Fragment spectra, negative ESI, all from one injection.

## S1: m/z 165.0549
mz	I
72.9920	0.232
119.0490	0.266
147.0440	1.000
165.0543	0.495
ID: Neutral formula C9H10O3 ([M-H]-); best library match 3-phenyllactic acid, SMILES O=C(O)C(O)Cc1ccccc1. Ambiguous: Tropic acid (O=C(O)C(CO)c1ccccc1) fits too. (Phenylpropanoids and polyketides / Phenylpropanoic acids). Eluted at 4.2 min. Collision energy 40.
Annotated peaks: 72.9920: C2HO3- (loss of C7H8); 119.0490: C8H7O- (loss of CH2O2); 147.0440: C9H7O2- (loss of H2O); 165.0543: precursor

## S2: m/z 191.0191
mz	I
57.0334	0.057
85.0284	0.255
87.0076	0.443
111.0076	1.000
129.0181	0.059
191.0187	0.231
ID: Citric acid, C6H8O7, [M-H]-, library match (level 2). SMILES O=C(O)CC(O)(CC(=O)O)C(=O)O. (Organic acids and derivatives / Carboxylic acids and derivatives). Eluted at 4.2 min. Collision energy 40.
Annotated peaks: 57.0334: C3H5O-; 85.0284: C4H5O2-; 87.0076: C3H3O3-; 111.0076: C5H3O3- (loss of CH4O4); 129.0181: C5H5O4- (loss of CH2O3); 191.0187: precursor

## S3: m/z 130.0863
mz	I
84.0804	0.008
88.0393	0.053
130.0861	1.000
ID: Composition C6H12NO2-; not identified further. Likely class: Carboxylic acids and derivatives. Eluted at 4.2 min. Collision energy 40.
Annotated peaks: 84.0804: C5H10N- (loss of CH2O2); 88.0393: C3H6NO2- (loss of C3H6); 130.0861: precursor

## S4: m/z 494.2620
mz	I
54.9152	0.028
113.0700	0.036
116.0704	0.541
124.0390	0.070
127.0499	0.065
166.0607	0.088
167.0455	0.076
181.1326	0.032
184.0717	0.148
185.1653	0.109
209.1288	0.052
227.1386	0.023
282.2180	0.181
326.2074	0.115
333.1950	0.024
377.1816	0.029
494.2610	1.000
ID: Likely formula C23H37N5O7 ([M-H]-, ion C23H36N5O7-). Likely class: Polypeptides. Eluted at 4.2 min. Collision energy 40.
Annotated peaks: 116.0704: C5H10NO2-; 124.0390: C6H6NO2-; 127.0499: C5H7N2O2-; 166.0607: C7H8N3O2-; 167.0455: C7H7N2O3-; 181.1326: C10H17N2O-; 184.0717: C7H10N3O3-; 185.1653: C10H21N2O-; 209.1288: C11H17N2O2-; 227.1386: C11H19N2O3-; 333.1950: C22H25N2O-; 377.1816: C18H25N4O5-; 494.2610: precursor

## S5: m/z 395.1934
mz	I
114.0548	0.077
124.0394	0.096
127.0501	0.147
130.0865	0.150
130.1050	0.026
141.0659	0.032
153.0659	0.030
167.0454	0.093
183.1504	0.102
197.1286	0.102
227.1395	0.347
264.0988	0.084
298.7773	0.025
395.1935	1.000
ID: Likely formula C18H28N4O6 ([M-H]-, ion C18H27N4O6-). Likely class: Polypeptides. Eluted at 4.2 min. Collision energy 40.
Structure candidates for C18H28N4O6 [M-H]-, most likely first: 0.09 CCC(C)C(NC(=O)C1CCCN1C(=O)CNC(=O)C1CCC(=O)N1)C(=O)O (in silico); 0.07 CC(C)CC(NC(=O)C1CCCN1C(=O)CNC(=O)C1CCC(=O)N1)C(=O)O (in silico); 0.84 something else
Annotated peaks: 114.0548: C5H8NO2-; 124.0394: C6H6NO2-; 127.0501: C5H7N2O2-; 130.0865: C6H12NO2-; 141.0659: C6H9N2O2-; 153.0659: C7H9N2O2-; 167.0454: C7H7N2O3-; 197.1286: C10H17N2O2-; 227.1395: C11H19N2O3-; 395.1935: precursor

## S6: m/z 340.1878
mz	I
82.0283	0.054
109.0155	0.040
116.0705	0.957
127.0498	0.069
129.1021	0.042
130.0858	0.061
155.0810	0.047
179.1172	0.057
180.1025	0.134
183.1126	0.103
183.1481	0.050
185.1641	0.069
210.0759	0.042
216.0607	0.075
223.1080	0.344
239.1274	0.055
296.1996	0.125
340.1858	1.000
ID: Composition C16H26N3O5-; not identified further. Eluted at 4.2 min. Collision energy 40.
Annotated peaks: 82.0283: C4H4NO-; 116.0705: C5H10NO2-; 127.0498: C5H7N2O2-; 129.1021: C6H13N2O-; 130.0858: C6H12NO2-; 155.0810: C7H11N2O2-; 179.1172: C10H15N2O-; 180.1025: C10H14NO2-; 183.1126: C9H15N2O2-; 183.1481: C10H19N2O-; 185.1641: C10H21N2O-; 210.0759: C10H12NO4-; 216.0607: C7H10N3O5-; 223.1080: C11H15N2O3-; 239.1274: C13H19O4-; 340.1858: precursor

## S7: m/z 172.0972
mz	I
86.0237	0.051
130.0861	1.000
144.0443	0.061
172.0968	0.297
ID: Likely formula C8H15NO3 ([M-H]-, ion C8H14NO3-). Likely class: Carboxylic acids and derivatives. Eluted at 4.2 min. Collision energy 40.
Structure candidates for C8H15NO3 [M-H]-, most likely first: 0.18 N-acetyl-l-leucine, CC(=O)NC(CC(C)C)C(=O)O; 0.07 N-Acetyl-allo-isoleucine, CCC(C)C(NC(C)=O)C(=O)O; 0.04 N-acetyl-d-norleucine, CCCCC(NC(C)=O)C(=O)O; 0.71 something else
Annotated peaks: 86.0237: C3H4NO2- (loss of C5H10O); 130.0861: C6H12NO2- (loss of C2H2O); 172.0968: precursor

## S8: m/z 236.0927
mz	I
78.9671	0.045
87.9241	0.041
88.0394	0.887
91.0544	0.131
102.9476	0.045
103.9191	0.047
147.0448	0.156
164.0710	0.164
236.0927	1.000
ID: Composition C12H14NO4-; not identified further. Likely class: Carboxylic acids and derivatives. Eluted at 4.2 min. Collision energy 40.
Annotated peaks: 88.0394: C3H6NO2-; 91.0544: C7H7-; 147.0448: C9H7O2- (loss of C3H7NO2); 164.0710: C9H10NO2- (loss of C3H4O2); 236.0927: precursor

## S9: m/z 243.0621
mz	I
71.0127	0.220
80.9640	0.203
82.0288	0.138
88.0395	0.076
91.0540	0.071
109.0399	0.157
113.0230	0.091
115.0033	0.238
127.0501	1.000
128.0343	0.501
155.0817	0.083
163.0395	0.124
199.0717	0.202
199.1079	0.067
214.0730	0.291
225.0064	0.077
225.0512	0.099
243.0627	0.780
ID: No confident match or formula. Eluted at 4.2 min. Collision energy 40.

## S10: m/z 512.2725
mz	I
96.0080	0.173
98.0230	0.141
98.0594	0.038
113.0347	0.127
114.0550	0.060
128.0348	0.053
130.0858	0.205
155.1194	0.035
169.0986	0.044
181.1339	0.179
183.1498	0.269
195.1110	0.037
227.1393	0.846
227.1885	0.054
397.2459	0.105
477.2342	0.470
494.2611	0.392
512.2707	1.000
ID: Likely formula C23H39N5O8 ([M-H]-, ion C23H38N5O8-). Likely class: Polypeptides. Eluted at 4.2 min. Collision energy 40.
Annotated peaks: 96.0080: C4H2NO2-; 98.0230: C4H4NO2-; 98.0594: C5H8NO-; 113.0347: C4H5N2O2-; 114.0550: C5H8NO2-; 128.0348: C5H6NO3-; 130.0858: C6H12NO2-; 181.1339: C10H17N2O-; 183.1498: C10H19N2O-; 227.1393: C11H19N2O3-; 477.2342: C23H33N4O7- (loss of H2O + NH3); 494.2611: C23H36N5O7- (loss of H2O); 512.2707: precursor

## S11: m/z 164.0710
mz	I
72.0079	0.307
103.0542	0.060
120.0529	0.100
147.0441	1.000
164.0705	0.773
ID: Composition C9H10NO2-; not identified further. Likely class: Carboxylic acids and derivatives. May be an in-source fragment. Eluted at 4.2 min. Collision energy 40.
Annotated peaks: 72.0079: C2H2NO2- (loss of C7H8); 103.0542: C8H7- (loss of CH3NO2); 147.0441: C9H7O2- (loss of NH3); 164.0705: precursor

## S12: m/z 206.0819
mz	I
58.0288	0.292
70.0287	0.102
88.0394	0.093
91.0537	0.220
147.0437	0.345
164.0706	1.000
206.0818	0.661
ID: Level 2: N-acetylphenylalanine | C11H13NO3 | [M-H]- | CC(=O)NC(Cc1ccccc1)C(=O)O. Class: Organic acids and derivatives / Carboxylic acids and derivatives. Eluted at 4.2 min. Collision energy 40.
Annotated peaks: 58.0288: C2H4NO-; 70.0287: C3H4NO-; 91.0537: C7H7- from *Cc1ccccc1; 147.0437: C9H7O2- from *C(Cc1ccccc1)C(=O)O; 164.0706: C9H10NO2- (loss of C2H2O); 206.0818: precursor

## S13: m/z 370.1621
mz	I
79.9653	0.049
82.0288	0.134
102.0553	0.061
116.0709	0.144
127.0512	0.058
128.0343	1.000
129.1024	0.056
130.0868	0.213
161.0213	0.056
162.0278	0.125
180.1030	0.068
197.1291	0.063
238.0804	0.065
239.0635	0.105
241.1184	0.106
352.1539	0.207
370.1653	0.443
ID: Composition C16H24N3O7-; not identified further. Eluted at 4.2 min. Collision energy 40.
Annotated peaks: 82.0288: C4H4NO-; 102.0553: C4H8NO2-; 116.0709: C5H10NO2-; 127.0512: C5H7N2O2-; 128.0343: C5H6NO3-; 129.1024: C6H13N2O-; 130.0868: C6H12NO2-; 197.1291: C10H17N2O2-; 238.0804: C10H12N3O4-; 239.0635: C10H11N2O5-; 241.1184: C11H17N2O4-

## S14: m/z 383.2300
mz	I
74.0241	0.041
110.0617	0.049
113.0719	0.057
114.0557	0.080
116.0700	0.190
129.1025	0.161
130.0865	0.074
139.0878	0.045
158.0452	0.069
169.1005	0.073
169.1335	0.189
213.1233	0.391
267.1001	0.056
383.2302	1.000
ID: Likely formula C18H32N4O5 ([M-H]-, ion C18H31N4O5-). Likely class: Polypeptides. Eluted at 4.2 min. Collision energy 40.
Structure candidates for C18H32N4O5 [M-H]-, most likely first: 0.10 CC(C)CC(N)C(=O)NCC(=O)N1CCCC1C(=O)NC(C(=O)O)C(C)C (in silico); 0.05 CCC(C)C(N)C(=O)NCC(=O)N1CCCC1C(=O)NC(C(=O)O)C(C)C (in silico); 0.85 something else
Annotated peaks: 74.0241: C2H4NO2-; 113.0719: C5H9N2O-; 114.0557: C5H8NO2-; 116.0700: C5H10NO2-; 129.1025: C6H13N2O-; 130.0865: C6H12NO2-; 139.0878: C7H11N2O-; 158.0452: C6H8NO4-; 169.1005: C13H13-; 169.1335: C9H17N2O-; 213.1233: C10H17N2O3-; 383.2302: precursor

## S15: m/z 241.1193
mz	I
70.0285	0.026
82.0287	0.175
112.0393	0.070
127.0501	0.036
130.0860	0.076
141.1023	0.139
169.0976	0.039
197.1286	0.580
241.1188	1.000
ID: Composition C11H17N2O4-; not identified further. Likely class: Carboxylic acids and derivatives. May be an in-source fragment. Eluted at 4.2 min. Collision energy 40.
Annotated peaks: 70.0285: C3H4NO-; 82.0287: C4H4NO-; 112.0393: C5H6NO2-; 127.0501: C5H7N2O2-; 130.0860: C6H12NO2-; 141.1023: C7H13N2O-; 169.0976: C8H13N2O2- (loss of C3H4O2); 197.1286: C10H17N2O2- (loss of CO2); 241.1188: precursor

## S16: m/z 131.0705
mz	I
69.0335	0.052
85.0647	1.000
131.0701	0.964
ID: Composition C6H11O3-; not identified further. Eluted at 4.2 min. Collision energy 40.
Annotated peaks: 69.0335: C4H5O- (loss of C2H6O2); 85.0647: C5H9O- (loss of CH2O2); 131.0701: precursor

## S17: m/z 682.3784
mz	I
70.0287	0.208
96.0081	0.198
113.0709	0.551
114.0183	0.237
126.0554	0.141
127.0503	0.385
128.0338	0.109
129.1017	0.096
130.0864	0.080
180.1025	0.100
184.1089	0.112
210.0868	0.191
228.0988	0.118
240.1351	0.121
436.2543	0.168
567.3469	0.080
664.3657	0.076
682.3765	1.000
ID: Likely formula C31H53N7O10 ([M-H]-, ion C31H52N7O10-). Eluted at 4.2 min. Collision energy 40.
Annotated peaks: 70.0287: C3H4NO-; 96.0081: C4H2NO2-; 113.0709: C5H9N2O-; 114.0183: C4H4NO3-; 126.0554: C6H8NO2-; 127.0503: C5H7N2O2-; 128.0338: C5H6NO3-; 129.1017: C6H13N2O-; 130.0864: C6H12NO2-; 180.1025: C10H14NO2-; 210.0868: C9H12N3O3-; 567.3469: C27H47N6O7-; 664.3657: C31H50N7O9- (loss of H2O); 682.3765: precursor

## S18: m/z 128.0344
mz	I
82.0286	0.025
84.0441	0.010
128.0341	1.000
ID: Composition C5H6NO3-; not identified further. Likely class: Carboxylic acids and derivatives. May be an in-source fragment. Eluted at 4.2 min. Collision energy 40.
Annotated peaks: 82.0286: C4H4NO- (loss of CH2O2); 84.0441: C4H6NO- (loss of CO2); 128.0341: precursor

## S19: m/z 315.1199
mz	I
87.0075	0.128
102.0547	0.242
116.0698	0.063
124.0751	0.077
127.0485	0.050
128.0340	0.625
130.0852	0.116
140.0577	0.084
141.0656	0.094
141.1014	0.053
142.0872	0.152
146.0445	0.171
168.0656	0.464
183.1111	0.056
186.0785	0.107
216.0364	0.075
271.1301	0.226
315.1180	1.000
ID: Composition C13H19N2O7-; not identified further. Likely class: Carboxylic acids and derivatives. Eluted at 4.2 min. Collision energy 40.
Annotated peaks: 87.0075: C3H3O3-; 102.0547: C4H8NO2-; 116.0698: C5H10NO2-; 124.0751: C7H10NO-; 128.0340: C5H6NO3-; 130.0852: C6H12NO2-; 141.0656: C6H9N2O2-; 141.1014: C7H13N2O-; 142.0872: C7H12NO2-; 146.0445: C5H8NO4-; 168.0656: C8H10NO3-; 183.1111: C9H15N2O2-; 315.1180: precursor

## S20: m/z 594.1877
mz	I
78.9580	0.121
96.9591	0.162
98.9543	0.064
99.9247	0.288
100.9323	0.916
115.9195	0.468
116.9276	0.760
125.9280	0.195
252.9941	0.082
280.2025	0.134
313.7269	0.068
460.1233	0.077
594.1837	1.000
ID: No annotation. Eluted at 4.2 min. Collision energy 40.

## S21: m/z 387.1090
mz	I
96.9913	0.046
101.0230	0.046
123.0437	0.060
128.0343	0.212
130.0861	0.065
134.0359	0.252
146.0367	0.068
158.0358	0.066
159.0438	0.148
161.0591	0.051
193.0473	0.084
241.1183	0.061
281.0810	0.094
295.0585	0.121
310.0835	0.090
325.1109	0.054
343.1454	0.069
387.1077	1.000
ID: Composition C20H19O8-; not identified further. Eluted at 4.2 min. Collision energy 40.
Annotated peaks: 96.9913: C4HO3-; 101.0230: C4H5O3-; 123.0437: C7H7O2-; 159.0438: C10H7O2-; 161.0591: C10H9O2-; 193.0473: C10H9O4-; 281.0810: C17H13O4-; 295.0585: C17H11O5- (loss of C3H8O3); 387.1077: precursor

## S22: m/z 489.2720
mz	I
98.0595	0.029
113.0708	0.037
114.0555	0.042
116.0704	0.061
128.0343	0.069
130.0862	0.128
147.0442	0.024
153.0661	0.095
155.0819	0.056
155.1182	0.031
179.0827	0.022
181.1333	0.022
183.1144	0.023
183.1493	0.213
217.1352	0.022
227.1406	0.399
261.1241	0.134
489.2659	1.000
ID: Composition C25H37N4O6-; not identified further. Eluted at 4.2 min. Collision energy 40.
Annotated peaks: 98.0595: C5H8NO-; 113.0708: C5H9N2O-; 114.0555: C5H8NO2-; 116.0704: C5H10NO2-; 128.0343: C5H6NO3-; 130.0862: C6H12NO2-; 147.0442: C9H7O2-; 153.0661: C7H9N2O2-; 155.0819: C7H11N2O2-; 155.1182: C8H15N2O-; 181.1333: C10H17N2O-; 183.1493: C10H19N2O-; 489.2659: precursor

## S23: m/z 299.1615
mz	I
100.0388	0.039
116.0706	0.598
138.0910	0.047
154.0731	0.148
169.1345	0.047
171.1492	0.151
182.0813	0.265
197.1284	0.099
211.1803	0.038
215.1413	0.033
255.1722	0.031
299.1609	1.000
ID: Composition C14H23N2O5-; not identified further. Eluted at 4.2 min. Collision energy 40.
Annotated peaks: 100.0388: C4H6NO2-; 116.0706: C5H10NO2-; 138.0910: C8H12NO-; 169.1345: C9H17N2O-; 171.1492: C9H19N2O-; 182.0813: C9H12NO3-; 197.1284: C10H17N2O2-; 211.1803: C12H23N2O- (loss of C2O4); 299.1609: precursor

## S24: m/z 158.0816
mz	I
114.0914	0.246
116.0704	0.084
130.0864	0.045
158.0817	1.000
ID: Composition C7H12NO3-; not identified further. Likely class: Carboxylic acids and derivatives. Eluted at 4.2 min. Collision energy 40.
Annotated peaks: 114.0914: C6H12NO- (loss of CO2); 116.0704: C5H10NO2- (loss of C2H2O); 130.0864: C6H12NO2- (loss of CO); 158.0817: precursor

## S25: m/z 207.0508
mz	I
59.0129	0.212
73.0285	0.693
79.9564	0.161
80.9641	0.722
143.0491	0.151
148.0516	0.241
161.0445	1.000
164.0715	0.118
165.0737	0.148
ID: Composition C7H11O7-; not identified further. Eluted at 4.2 min. Collision energy 40.
Annotated peaks: 59.0129: C2H3O2-; 73.0285: C3H5O2-; 161.0445: C6H9O5- (loss of CH2O2)

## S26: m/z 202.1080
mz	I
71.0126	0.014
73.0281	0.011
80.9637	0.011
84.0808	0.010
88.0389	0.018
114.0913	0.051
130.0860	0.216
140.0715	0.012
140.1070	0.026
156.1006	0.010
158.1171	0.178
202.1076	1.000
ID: Composition C9H16NO4-; not identified further. Likely class: Carboxylic acids and derivatives. Eluted at 4.2 min. Collision energy 40.
Annotated peaks: 71.0126: C3H3O2-; 73.0281: C3H5O2-; 84.0808: C5H10N-; 88.0389: C3H6NO2-; 114.0913: C6H12NO- (loss of C3H4O3); 130.0860: C6H12NO2- (loss of C3H4O2); 140.0715: C7H10NO2- (loss of C2H6O2); 140.1070: C8H14NO- (loss of CH2O3); 156.1006: C8H14NO2- (loss of CH2O2); 158.1171: C8H16NO2- (loss of CO2); 202.1076: precursor

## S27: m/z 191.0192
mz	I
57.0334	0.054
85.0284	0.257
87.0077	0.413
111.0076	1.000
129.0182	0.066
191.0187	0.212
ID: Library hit: Citric acid; C6H8O7; [M-H]-; O=C(O)CC(O)(CC(=O)O)C(=O)O. Class: Carboxylic acids and derivatives. Eluted at 4.2 min. Collision energy 40.
Annotated peaks: 57.0334: C3H5O-; 85.0284: C4H5O2-; 87.0077: C3H3O3-; 111.0076: C5H3O3- (loss of CH4O4); 129.0182: C5H5O4- (loss of CH2O3); 191.0187: precursor

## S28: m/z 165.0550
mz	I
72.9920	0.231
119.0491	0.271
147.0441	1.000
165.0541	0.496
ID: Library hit: 3-phenyllactic acid; C9H10O3; [M-H]-; O=C(O)C(O)Cc1ccccc1. The spectrum does not separate it from Tropic acid (O=C(O)C(CO)c1ccccc1). Belongs to Phenylpropanoic acids. Eluted at 4.2 min. Collision energy 40.
Annotated peaks: 72.9920: C2HO3- (loss of C7H8); 119.0491: C8H7O- (loss of CH2O2); 147.0441: C9H7O2- (loss of H2O); 165.0541: precursor

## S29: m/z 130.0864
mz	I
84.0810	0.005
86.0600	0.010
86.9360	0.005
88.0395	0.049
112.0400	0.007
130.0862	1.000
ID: Composition C6H12NO2-; not identified further. Likely class: Carboxylic acids and derivatives. Eluted at 4.2 min. Collision energy 40.
Annotated peaks: 84.0810: C5H10N- (loss of CH2O2); 86.0600: C4H8NO- (loss of C2H4O); 88.0395: C3H6NO2- (loss of C3H6); 130.0862: precursor
